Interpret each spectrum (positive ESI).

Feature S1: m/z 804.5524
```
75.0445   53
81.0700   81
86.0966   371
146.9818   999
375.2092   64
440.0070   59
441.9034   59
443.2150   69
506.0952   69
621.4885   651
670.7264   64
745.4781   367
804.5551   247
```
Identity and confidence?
Ion C44H80NNaO8P+, likely [M+Na]+ of C44H80NO8P; structure open. Likely class: Glycerophospholipids. (p = 0.95). RT = 449 s.
Annotated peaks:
75.0445 C3H7O2+
81.0700 C6H9+
86.0966 C5H12N+
146.9818 C2H5NaO4P+
443.2150 C20H37NaO7P+
745.4781 C41H71NaO8P+ (C3H9N lost)
804.5551 C44H80NNaO8P+ precursor

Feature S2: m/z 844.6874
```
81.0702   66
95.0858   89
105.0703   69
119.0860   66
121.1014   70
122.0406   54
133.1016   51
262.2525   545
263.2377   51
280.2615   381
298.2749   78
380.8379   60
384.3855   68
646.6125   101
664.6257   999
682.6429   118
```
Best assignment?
Ion C48H94NO10+, likely [M+H]+ of C48H93NO10; structure open. Likely class: Sphingolipids. (p = 0.99). RT = 450 s.
Annotated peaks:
81.0702 C6H9+
95.0858 C7H11+
105.0703 C8H9+
119.0860 C9H11+
121.1014 C9H13+
133.1016 C10H13+
262.2525 C18H32N+
263.2377 C18H31O+
298.2749 C18H36NO2+
384.3855 C24H50NO2+
646.6125 C42H80NO3+
664.6257 C42H82NO4+

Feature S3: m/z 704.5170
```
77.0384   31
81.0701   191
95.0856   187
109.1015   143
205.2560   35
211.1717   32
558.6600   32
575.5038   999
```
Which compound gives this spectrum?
Ion formula C38H75NO8P+; adduct and structure open. Likely class: Glycerophospholipids. (p = 0.93). RT = 451 s.
Annotated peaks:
81.0701 C6H9+
95.0856 C7H11+
109.1015 C8H13+
575.5038 C37H67O4+

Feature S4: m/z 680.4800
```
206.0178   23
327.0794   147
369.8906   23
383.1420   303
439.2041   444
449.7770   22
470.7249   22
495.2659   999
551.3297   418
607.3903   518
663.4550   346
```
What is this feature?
Tris(2,4-di-tert-butylphenyl)phosphate, CC(C)(C)c1ccc(OP(=O)(Oc2ccc(C(C)(C)C)cc2C(C)(C)C)Oc2ccc(C(C)(C)C)cc2C(C)(C)C)c(C(C)(C)C)c1 or a close isomer (C42H63O4P, [M+NH4]+). Likely class: Organic phosphoric acids and derivatives. (p = 0.92). RT = 452 s.
Annotated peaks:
383.1420 C22H24O4P+
439.2041 C26H32O4P+
495.2659 C30H40O4P+
551.3297 C34H48O4P+
607.3903 C38H56O4P+ (C4H11N lost)
663.4550 C42H64O4P+ (NH3 lost)
Possible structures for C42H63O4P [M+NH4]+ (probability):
0.42 Tris(2,4-di-tert-butylphenyl)phosphate, CC(C)(C)c1ccc(OP(=O)(Oc2ccc(C(C)(C)C)cc2C(C)(C)C)Oc2ccc(C(C)(C)C)cc2C(C)(C)C)c(C(C)(C)C)c1
0.58 other

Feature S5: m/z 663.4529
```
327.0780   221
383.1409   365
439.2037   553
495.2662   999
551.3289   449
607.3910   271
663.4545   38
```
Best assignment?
C42H63O4P, seen as [M+H]+. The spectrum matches Tris(2,4-di-tert-butylphenyl)phosphate, CC(C)(C)c1ccc(OP(=O)(Oc2ccc(C(C)(C)C)cc2C(C)(C)C)Oc2ccc(C(C)(C)C)cc2C(C)(C)C)c(C(C)(C)C)c1 (MSI level 2). Belongs to Organic phosphoric acids and derivatives. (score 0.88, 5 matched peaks) May be an in-source fragment of S4. RT = 452 s.
Annotated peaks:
383.1409 C22H24O4P+
439.2037 C26H32O4P+
495.2662 C30H40O4P+
551.3289 C34H48O4P+
607.3910 C38H56O4P+ (C4H8 lost)
663.4545 C42H64O4P+ precursor

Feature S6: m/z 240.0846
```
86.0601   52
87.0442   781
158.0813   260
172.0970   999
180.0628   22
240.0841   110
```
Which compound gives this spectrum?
Ion formula C9H15NNaO5+; adduct and structure open. Another ion of the same compound would help confirm this. (p = 0.93). RT = 453 s.
Annotated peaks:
86.0601 C4H8NO+
87.0442 C4H7O2+
158.0813 C7H12NO3+ (C2H3NaO2 lost)
172.0970 C8H14NO3+ (CHNaO2 lost)
240.0841 C9H15NNaO5+ precursor

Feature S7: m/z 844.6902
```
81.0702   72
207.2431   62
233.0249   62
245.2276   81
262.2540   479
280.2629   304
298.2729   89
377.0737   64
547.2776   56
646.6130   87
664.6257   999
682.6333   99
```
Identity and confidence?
Ion C48H94NO10+, likely [M+H]+ of C48H93NO10; structure open. Likely class: Sphingolipids. (p = 0.98). RT = 453 s.
Annotated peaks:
81.0702 C6H9+
245.2276 C18H29+
262.2540 C18H32N+
280.2629 C18H34NO+
298.2729 C18H36NO2+
646.6130 C42H80NO3+
664.6257 C42H82NO4+
682.6333 C42H84NO5+

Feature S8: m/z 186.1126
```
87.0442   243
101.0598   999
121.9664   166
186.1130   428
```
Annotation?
Ion formula C9H16NO3+; adduct and structure open. (p = 0.99). RT = 454 s.
Annotated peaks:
87.0442 C4H7O2+ (C5H9NO lost)
101.0598 C5H9O2+ (C4H7NO lost)
186.1130 C9H16NO3+ precursor

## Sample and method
Mass spectrometer: Q-Exactive
Run type: blank
Project: Corn Time Laps II
Accession: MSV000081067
